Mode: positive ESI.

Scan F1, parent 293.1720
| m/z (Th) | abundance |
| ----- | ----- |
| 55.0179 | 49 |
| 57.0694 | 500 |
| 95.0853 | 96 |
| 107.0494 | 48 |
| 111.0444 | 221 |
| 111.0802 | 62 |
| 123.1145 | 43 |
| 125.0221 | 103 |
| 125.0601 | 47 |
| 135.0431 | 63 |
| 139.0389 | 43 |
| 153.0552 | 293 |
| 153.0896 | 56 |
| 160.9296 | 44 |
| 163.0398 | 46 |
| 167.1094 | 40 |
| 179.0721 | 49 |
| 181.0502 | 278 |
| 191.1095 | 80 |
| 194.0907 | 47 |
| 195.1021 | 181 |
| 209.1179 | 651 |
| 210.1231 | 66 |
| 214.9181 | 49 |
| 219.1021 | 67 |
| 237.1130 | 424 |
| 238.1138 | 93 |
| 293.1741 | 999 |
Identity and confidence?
Ion C17H25O4+; neutral C17H24O4, RDBE 6; structure open. It comes off at 1.2 min.
Assigned peaks: 55.0179: C3H3O+; 57.0694: C4H9+; 95.0853: C7H11+; 107.0494: C7H7O+; 111.0444: C6H7O2+; 111.0802: C7H11O+; 125.0601: C7H9O2+; 139.0389: C7H7O3+; 153.0552: C8H9O3+; 163.0398: C9H7O3+; 181.0502: C9H9O4+; 195.1021: C11H15O3+; 209.1179: C12H17O3+; 219.1021: C13H15O3+; 237.1130: C13H17O4+; 293.1741: C17H25O4+ precursor

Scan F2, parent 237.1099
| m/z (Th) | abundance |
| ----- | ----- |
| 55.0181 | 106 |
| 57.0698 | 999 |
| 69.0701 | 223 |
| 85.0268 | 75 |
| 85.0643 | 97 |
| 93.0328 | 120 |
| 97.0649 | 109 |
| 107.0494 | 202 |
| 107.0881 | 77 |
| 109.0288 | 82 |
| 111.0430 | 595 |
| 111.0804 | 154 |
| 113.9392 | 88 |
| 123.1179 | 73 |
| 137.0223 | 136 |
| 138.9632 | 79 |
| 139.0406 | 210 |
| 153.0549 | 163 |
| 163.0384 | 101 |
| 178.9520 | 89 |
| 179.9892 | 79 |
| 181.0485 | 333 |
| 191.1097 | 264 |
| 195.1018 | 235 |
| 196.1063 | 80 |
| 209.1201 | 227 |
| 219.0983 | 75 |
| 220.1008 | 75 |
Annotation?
Ion formula C13H17O4+; adduct and structure open. (p = 0.99). It comes off at 2.2 min.
Assigned peaks: 55.0181: C3H3O+; 57.0698: C4H9+; 69.0701: C5H9+; 85.0643: C5H9O+; 93.0328: C6H5O+; 97.0649: C6H9O+; 107.0494: C7H7O+; 109.0288: C6H5O2+; 111.0804: C7H11O+; 153.0549: C8H9O3+; 163.0384: C9H7O3+; 195.1018: C11H15O3+

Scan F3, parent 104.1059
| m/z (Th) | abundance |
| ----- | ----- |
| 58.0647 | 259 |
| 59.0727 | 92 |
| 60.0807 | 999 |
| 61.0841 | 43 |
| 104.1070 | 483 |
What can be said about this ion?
C5H14NO, seen as [M]+; assigned to Choline, C[N+](C)(C)CCO. Likely class: Organonitrogen compounds. (p = 0.93). It comes off at 2.7 min.
Assigned peaks: 58.0647: C3H8N+ dimethyliminium; 60.0807: C3H10N+ protonated trimethylamine; 104.1070: C5H14NO+ precursor
Chance of each structure for C5H14NO [M]+: Choline, C[N+](C)(C)CCO 0.93; other 0.07

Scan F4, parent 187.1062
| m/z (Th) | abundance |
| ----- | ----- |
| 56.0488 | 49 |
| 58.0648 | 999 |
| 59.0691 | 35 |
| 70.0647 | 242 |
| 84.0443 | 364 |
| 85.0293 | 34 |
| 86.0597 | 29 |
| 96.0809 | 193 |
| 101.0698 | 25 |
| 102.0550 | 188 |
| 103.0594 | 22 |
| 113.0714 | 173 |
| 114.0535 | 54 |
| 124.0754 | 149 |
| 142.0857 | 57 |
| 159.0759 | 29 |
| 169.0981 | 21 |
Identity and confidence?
Ion C8H15N2O3+, likely [M+H]+ of C8H14N2O3; structure open. Likely class: Carboxylic acids and derivatives. (p = 0.75). It comes off at 3.0 min.
Assigned peaks: 56.0488: C3H6N+; 58.0648: C3H8N+; 70.0647: C4H8N+; 84.0443: C4H6NO+; 96.0809: C6H10N+; 102.0550: C4H8NO2+; 113.0714: C5H9N2O+; 124.0754: C7H10NO+; 142.0857: C7H12NO2+

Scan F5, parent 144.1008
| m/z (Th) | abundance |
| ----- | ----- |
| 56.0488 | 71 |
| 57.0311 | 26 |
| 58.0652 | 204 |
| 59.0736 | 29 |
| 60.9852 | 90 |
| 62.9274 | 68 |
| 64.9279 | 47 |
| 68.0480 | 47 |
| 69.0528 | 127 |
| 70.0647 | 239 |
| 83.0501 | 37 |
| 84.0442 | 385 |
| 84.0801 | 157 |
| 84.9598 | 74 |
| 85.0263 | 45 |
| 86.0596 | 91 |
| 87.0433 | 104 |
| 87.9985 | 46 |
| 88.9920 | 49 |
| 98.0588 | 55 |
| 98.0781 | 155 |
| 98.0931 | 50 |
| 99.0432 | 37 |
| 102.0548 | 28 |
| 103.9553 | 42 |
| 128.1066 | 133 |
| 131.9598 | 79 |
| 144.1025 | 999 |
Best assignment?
Ion formula C7H14NO2+; adduct and structure open. (p = 1.00). It comes off at 3.0 min.
Assigned peaks: 56.0488: C3H6N+; 58.0652: C3H8N+; 70.0647: C4H8N+; 83.0501: C5H7O+; 84.0442: C4H6NO+; 84.0801: C5H10N+; 86.0596: C4H8NO+; 87.0433: C4H7O2+; 99.0432: C5H7O2+; 102.0548: C4H8NO2+; 144.1025: C7H14NO2+ precursor

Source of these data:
Sample origin: Streptomyces sp.
Study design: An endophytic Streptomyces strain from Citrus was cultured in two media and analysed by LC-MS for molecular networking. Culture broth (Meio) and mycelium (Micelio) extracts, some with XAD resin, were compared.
Preparation in this study: Extracts of broth and mycelium from cultures in medium A and GYM, some with XAD resin; Agilent 6550 Q-TOF LC-MS; data converted to mzXML.
Material: mycelium
Strain: CBMAI 2043
Project: Endophytic Streptomyces sp. CBMAI 2043
